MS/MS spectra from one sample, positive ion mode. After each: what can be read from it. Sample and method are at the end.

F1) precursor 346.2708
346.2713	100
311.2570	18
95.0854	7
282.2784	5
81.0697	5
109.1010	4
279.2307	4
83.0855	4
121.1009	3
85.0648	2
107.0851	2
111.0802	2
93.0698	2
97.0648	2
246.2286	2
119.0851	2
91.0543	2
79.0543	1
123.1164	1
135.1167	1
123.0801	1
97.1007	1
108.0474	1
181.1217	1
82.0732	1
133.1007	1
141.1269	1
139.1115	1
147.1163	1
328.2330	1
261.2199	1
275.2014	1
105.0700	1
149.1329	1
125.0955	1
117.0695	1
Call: Ion formula C20H37NNaO2+; adduct and structure open. This ion alone may not settle the call. Confidence 0.91. Retention 340 s.

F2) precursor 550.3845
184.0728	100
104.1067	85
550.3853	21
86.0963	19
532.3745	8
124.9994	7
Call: [M+H]+ of LPC 20:1, C28H56NO7P (rule-based lipid annotation). Double-bond position and branching are not determined. Retention 341 s.

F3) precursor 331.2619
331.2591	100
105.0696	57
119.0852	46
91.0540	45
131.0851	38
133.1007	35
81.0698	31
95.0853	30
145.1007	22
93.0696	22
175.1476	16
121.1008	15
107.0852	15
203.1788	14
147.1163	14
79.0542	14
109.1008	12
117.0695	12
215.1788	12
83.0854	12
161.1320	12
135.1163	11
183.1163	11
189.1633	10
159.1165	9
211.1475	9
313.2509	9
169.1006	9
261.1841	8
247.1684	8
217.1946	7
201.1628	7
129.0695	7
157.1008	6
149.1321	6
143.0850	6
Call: Level 3: C22H34O2 | [M+H]+ | FA 22:5 or isomer. Alternative with the same formula: FA 20:5 ethyl ester. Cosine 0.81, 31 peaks. Retention 341 s.

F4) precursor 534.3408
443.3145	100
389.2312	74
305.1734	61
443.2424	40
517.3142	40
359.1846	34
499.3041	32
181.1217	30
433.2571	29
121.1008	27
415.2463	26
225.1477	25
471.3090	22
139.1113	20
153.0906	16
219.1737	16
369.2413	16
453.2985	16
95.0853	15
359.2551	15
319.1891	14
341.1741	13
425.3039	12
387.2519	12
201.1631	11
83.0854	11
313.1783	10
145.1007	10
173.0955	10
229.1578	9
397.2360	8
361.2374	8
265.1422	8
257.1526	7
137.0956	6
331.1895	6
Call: Assigned ions: 517.3142 C30H45O7+, 443.3145 C28H43O4+, 389.2312 C23H33O5+, 305.1734 C18H25O4+. Ion C30H48NO7+, likely [M+NH4]+ of C30H44O7; structure open. Confidence 0.97. Retention 347 s.

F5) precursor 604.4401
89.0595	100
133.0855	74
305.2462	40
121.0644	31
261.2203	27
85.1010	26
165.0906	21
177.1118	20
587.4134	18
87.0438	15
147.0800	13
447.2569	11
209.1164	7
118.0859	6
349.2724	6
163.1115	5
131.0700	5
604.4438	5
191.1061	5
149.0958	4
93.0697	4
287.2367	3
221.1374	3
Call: Ion formula C32H62NO9+; adduct and structure open. Confidence 0.99. Retention 348 s.

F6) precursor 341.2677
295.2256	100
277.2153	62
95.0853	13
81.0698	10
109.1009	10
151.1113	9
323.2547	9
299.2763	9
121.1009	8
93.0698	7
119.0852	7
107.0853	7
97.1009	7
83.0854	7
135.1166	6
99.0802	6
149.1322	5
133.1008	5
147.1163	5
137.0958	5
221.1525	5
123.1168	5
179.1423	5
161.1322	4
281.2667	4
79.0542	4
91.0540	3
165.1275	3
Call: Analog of FA 18:2 ethyl ester; mass difference +31.9898, +O2. That gives C20H36O4 ([M+H]+). Reads as two more oxygens. The formula is firmer than the structure. Retention 353 s.

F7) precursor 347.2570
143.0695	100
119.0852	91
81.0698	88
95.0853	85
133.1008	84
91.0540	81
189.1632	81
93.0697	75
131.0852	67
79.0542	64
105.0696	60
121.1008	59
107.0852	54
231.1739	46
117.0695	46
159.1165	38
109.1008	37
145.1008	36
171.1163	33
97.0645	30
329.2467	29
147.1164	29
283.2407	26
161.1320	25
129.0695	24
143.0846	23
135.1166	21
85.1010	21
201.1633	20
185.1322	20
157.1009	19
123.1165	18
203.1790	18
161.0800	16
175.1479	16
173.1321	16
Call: Fragments: 143.0695 C7H11O3+, 119.0852 C9H11+. Ion formula C22H35O3+; adduct and structure open. Confidence 1.00. Retention 354 s.

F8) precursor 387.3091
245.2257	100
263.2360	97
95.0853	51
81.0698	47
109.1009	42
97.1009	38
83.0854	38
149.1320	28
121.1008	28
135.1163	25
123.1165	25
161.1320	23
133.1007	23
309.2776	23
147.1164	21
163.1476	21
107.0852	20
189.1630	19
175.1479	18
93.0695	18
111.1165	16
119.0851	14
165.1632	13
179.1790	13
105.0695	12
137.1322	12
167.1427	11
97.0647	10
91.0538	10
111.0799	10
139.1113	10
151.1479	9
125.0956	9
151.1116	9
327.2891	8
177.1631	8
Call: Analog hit: Nephromopsic acid | CCCCCCCCCCCCCC1OC(=O)C(C)C1C(=O)O | [M+CH3OH+H]+ | delta +28.0313 | +C2H4. Ion C22H43O5+, neutral C21H38O4. The formula is firmer than the structure. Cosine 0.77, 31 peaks. Retention 364 s.

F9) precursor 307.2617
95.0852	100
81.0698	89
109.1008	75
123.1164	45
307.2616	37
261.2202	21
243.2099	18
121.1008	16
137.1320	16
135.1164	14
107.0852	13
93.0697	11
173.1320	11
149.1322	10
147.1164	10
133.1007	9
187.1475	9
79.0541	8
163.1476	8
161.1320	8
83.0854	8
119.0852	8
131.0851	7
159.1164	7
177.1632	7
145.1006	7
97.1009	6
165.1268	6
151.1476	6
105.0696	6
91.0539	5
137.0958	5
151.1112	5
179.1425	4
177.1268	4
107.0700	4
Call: Peaks explained: 261.2202 C18H29O+, 243.2099 C18H27+, 123.1164 C9H15+, 109.1008 C8H13+, 95.0852 C7H11+, 81.0698 C6H9+. Ion formula C20H35O2+; adduct and structure open. Confidence 1.00. Retention 366 s.

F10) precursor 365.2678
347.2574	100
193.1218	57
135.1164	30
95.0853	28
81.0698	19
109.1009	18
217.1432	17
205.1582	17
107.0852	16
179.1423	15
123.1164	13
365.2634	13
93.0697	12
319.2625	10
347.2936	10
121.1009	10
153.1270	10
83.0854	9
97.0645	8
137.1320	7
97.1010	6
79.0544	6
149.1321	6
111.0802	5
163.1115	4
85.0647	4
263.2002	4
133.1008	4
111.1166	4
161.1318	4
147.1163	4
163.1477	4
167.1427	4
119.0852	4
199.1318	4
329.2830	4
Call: Ion formula C22H37O4+; adduct and structure open. Confidence 0.97. Retention 373 s.

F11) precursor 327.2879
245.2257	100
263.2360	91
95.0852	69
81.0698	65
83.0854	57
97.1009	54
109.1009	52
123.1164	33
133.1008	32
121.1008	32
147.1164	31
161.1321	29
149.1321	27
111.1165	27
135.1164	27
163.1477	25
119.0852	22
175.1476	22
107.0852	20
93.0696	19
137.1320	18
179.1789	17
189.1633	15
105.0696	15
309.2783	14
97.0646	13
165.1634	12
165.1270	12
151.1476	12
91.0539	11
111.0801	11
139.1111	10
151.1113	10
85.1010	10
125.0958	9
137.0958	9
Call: Ion formula C20H39O3+; adduct and structure open. Confidence 1.00. Retention 380 s.

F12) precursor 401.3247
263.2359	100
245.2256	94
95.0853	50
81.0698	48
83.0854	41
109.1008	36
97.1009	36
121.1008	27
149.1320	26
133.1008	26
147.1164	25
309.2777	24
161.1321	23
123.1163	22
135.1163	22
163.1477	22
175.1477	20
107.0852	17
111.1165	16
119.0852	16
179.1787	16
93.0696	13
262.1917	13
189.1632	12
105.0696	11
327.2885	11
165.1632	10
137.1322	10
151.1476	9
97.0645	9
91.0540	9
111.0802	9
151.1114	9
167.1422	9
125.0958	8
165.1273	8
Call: Peaks explained: 95.0853 C7H11+, 81.0698 C6H9+. C23H45O5+ fits the precursor and fragments; [M+CH3OH+H]+ of C22H40O4. Structure not assigned. Retention 380 s.

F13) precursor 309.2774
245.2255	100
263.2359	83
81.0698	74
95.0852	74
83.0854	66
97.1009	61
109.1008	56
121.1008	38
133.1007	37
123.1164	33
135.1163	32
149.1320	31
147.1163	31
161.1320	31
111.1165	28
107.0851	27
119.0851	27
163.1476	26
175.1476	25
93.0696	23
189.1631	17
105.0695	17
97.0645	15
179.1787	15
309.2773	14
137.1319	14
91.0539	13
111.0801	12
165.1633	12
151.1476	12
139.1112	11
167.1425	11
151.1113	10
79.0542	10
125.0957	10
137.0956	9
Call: Assigned ions: 263.2359 C18H31O+, 245.2255 C18H29+, 97.1009 C7H13+, 95.0852 C7H11+, 83.0854 C6H11+, 81.0698 C6H9+. Ion formula C20H37O2+; adduct and structure open. Confidence 1.00. Co-elutes with F12, which gives this ion as a fragment: possibly formed in the source. Retention 382 s.

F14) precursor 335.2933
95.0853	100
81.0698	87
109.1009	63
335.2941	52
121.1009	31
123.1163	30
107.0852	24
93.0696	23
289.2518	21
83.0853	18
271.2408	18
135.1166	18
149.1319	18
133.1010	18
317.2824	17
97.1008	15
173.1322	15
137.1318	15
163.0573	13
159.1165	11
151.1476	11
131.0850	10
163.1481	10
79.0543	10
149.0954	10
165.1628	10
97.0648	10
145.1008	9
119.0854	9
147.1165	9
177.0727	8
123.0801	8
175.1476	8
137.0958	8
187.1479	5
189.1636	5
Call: Ion formula C22H39O2+; adduct and structure open. Confidence 1.00. Retention 399 s.

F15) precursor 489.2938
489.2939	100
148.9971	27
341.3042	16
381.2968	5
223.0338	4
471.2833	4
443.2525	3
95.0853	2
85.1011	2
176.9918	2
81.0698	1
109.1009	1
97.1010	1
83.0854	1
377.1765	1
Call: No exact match. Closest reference: LPA 18:0 ([M+Na]+ 461.2639), shifted by +28.0313 (+C2H4). Likely C23H47O7P, observed as [M+Na]+. Probably C2H4 more (chain two carbons longer, or two methyls); the site is not known. The formula is firmer than the structure. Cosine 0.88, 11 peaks. Retention 400 s.

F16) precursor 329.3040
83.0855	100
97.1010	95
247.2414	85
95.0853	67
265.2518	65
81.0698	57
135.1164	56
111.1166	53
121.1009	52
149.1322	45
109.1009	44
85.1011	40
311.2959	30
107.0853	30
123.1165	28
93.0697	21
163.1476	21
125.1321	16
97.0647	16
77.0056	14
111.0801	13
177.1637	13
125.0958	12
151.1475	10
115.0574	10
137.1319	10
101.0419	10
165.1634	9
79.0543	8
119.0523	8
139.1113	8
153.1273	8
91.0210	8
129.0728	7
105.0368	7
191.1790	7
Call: Fragment formulas: 265.2518 C18H33O+, 247.2414 C18H31+, 97.1010 C7H13+, 95.0853 C7H11+, 83.0855 C6H11+, 81.0698 C6H9+. Ion C20H41O3+, likely [M+H]+ of C20H40O3; structure open. Class: Fatty Acyls. Confidence 0.97. Retention 403 s.
Possible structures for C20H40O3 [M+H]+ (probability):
  0.06 ethyl 12-hydroxyoctadecanoate, CCCCCCC(O)CCCCCCCCCCC(=O)OCC
  0.06 ethyl 10-hydroxyoctadecanoate, CCCCCCCCC(O)CCCCCCCCC(=O)OCC
  0.04 ethyl 9-hydroxyoctadecanoate, CCCCCCCCCC(O)CCCCCCCC(=O)OCC
  0.03 ethyl 7-hydroxyoctadecanoate, CCCCCCCCCCCC(O)CCCCCC(=O)OCC
  0.81 not listed

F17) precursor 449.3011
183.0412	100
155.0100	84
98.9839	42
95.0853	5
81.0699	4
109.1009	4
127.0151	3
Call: Ion formula C23H46O6P+; adduct and structure open. This ion alone may not settle the call. Confidence 0.91. Retention 405 s.

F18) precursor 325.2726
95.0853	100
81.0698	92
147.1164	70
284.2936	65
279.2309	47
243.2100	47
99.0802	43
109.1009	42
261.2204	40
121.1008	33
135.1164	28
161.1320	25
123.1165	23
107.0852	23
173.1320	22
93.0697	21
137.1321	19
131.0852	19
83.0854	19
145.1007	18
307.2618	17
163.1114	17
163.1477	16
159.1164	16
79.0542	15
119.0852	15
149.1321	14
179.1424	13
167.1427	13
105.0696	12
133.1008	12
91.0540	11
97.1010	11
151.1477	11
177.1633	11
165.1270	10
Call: Ion formula C20H37O3+; adduct and structure open. Confidence 1.00. Retention 406 s.

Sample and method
Source: Homo sapiens
Acquired on: Q Exactive
This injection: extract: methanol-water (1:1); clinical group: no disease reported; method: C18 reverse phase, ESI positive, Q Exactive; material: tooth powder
Dataset: phase2 1000 teeth
Repository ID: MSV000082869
